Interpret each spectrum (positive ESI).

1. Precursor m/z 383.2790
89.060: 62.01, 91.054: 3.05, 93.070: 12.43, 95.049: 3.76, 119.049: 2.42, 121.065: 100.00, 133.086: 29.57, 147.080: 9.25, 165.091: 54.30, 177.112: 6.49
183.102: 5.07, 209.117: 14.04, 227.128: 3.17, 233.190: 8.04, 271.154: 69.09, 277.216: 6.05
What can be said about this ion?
Peaks explained: 271.154 C14H23O5+, 209.117 C12H17O3+, 165.091 C10H13O2+, 121.065 C8H9O+. Ion formula C22H39O5+; adduct and structure open. Likely class: Benzene and substituted derivatives. Possibly formed in the source. RT 10.5 min.

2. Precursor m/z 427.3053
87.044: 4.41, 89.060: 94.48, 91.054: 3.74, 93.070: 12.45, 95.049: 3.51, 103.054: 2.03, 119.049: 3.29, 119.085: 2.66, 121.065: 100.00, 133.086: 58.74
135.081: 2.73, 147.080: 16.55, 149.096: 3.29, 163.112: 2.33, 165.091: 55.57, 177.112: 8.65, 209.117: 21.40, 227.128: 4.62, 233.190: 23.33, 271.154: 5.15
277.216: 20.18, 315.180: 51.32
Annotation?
Peaks explained: 165.091 C10H13O2+, 121.065 C8H9O+. Ion formula C24H43O6+; adduct and structure open. RT 10.5 min.

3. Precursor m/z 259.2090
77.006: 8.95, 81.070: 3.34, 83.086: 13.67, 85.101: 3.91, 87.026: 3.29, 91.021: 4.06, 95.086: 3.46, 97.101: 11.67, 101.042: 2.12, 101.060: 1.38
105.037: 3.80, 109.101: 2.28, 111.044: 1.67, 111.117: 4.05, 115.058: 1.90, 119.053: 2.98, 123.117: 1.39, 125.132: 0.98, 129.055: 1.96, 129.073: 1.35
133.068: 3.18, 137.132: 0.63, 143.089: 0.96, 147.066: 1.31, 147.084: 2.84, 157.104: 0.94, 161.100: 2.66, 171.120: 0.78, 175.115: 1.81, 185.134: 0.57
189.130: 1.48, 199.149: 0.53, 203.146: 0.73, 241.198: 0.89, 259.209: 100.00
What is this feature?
Fragments: 97.101 C7H13+, 91.021 C3H7OS+, 83.086 C6H11+, 77.006 C2H5OS+. C15H31OS+; most likely C15H30OS as [M+H]+. No structure assigned. RT 10.5 min.

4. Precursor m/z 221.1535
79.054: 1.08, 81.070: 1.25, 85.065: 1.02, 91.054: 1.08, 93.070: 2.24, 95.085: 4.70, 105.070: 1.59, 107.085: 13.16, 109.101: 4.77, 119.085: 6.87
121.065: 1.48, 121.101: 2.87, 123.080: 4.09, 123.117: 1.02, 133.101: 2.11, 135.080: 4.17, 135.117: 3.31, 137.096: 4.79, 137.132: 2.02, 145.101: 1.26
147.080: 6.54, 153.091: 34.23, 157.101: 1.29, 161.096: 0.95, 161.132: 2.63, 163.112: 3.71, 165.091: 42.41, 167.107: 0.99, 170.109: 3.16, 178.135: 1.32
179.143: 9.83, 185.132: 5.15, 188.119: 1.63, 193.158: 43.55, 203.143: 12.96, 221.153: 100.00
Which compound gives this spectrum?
Peaks explained: 193.158 C13H21O+, 165.091 C10H13O2+, 153.091 C9H13O2+, 107.085 C8H11+. Ion formula C14H21O2+; adduct and structure open. RT 10.6 min.

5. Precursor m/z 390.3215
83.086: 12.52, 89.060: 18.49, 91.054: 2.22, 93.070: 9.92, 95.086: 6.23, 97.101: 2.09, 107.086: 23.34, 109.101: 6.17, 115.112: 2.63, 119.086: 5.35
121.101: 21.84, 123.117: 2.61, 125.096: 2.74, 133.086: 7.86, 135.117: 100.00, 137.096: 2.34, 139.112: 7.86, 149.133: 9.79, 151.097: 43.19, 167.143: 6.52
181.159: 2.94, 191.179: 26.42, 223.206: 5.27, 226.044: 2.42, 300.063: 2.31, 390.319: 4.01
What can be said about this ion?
Main product ions: 151.097 C6H15O4+, 135.117 C10H15+. C21H44NO5+; most likely C21H40O5 as [M+NH4]+. No structure assigned. RT 10.6 min.

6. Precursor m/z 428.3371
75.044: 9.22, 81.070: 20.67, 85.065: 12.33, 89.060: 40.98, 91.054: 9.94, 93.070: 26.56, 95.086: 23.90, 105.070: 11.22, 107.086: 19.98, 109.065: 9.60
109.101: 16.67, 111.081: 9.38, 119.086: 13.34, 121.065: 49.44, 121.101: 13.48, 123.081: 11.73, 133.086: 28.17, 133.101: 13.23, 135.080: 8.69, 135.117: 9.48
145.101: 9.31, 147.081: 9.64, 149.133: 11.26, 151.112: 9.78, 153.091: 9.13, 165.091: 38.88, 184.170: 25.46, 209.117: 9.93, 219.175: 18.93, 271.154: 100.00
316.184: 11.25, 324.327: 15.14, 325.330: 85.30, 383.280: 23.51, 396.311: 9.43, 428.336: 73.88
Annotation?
Ion formula C24H46NO5+; adduct and structure open. RT 10.6 min.

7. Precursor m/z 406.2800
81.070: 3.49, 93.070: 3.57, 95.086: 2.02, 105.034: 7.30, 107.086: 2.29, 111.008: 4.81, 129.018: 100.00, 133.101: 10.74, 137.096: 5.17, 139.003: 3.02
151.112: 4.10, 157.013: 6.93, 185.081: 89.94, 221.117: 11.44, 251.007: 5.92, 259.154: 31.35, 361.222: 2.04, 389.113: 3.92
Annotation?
Assigned ions: 185.081 C9H13O4+, 129.018 C5H5O4+. C20H40NO7+; most likely C20H36O7 as [M+NH4]+. No structure assigned. Likely class: Carboxylic acids and derivatives. RT 10.6 min.
Ranked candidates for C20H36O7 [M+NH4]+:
  CCCCCCOC(=O)C(O)(CC(=O)OCCCC)CC(=O)OCCCC 0.28
  CCCCCCOC(=O)CC(O)(CC(=O)OCCCC)C(=O)OCCCC (in silico) 0.15
  tributyl 2-ethoxypropane-1,2,3-tricarboxylate, CCCCOC(=O)CC(CC(=O)OCCCC)(OCC)C(=O)OCCCC 0.04
  other 0.53

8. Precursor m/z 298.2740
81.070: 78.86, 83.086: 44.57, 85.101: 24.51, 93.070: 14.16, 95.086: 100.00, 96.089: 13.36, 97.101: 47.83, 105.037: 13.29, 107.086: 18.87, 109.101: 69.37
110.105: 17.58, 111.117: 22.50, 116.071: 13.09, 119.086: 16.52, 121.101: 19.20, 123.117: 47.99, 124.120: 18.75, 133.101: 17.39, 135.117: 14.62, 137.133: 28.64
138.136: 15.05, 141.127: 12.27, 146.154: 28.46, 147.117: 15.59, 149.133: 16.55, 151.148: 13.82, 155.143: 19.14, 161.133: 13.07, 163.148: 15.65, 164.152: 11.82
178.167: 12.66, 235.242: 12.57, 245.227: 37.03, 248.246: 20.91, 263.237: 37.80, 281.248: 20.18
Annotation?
Ion formula C18H36NO2+; adduct and structure open. RT 10.7 min.

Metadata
Source given for the study: environmental samples
MS platform: Q Exactive
Study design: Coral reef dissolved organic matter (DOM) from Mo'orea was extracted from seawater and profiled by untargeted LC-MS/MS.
Method: Q Exactive LC-MS/MS, PPL extract
Material: seawater DOM (PPL extract)
Setting: coral reef, Mo'orea
Project: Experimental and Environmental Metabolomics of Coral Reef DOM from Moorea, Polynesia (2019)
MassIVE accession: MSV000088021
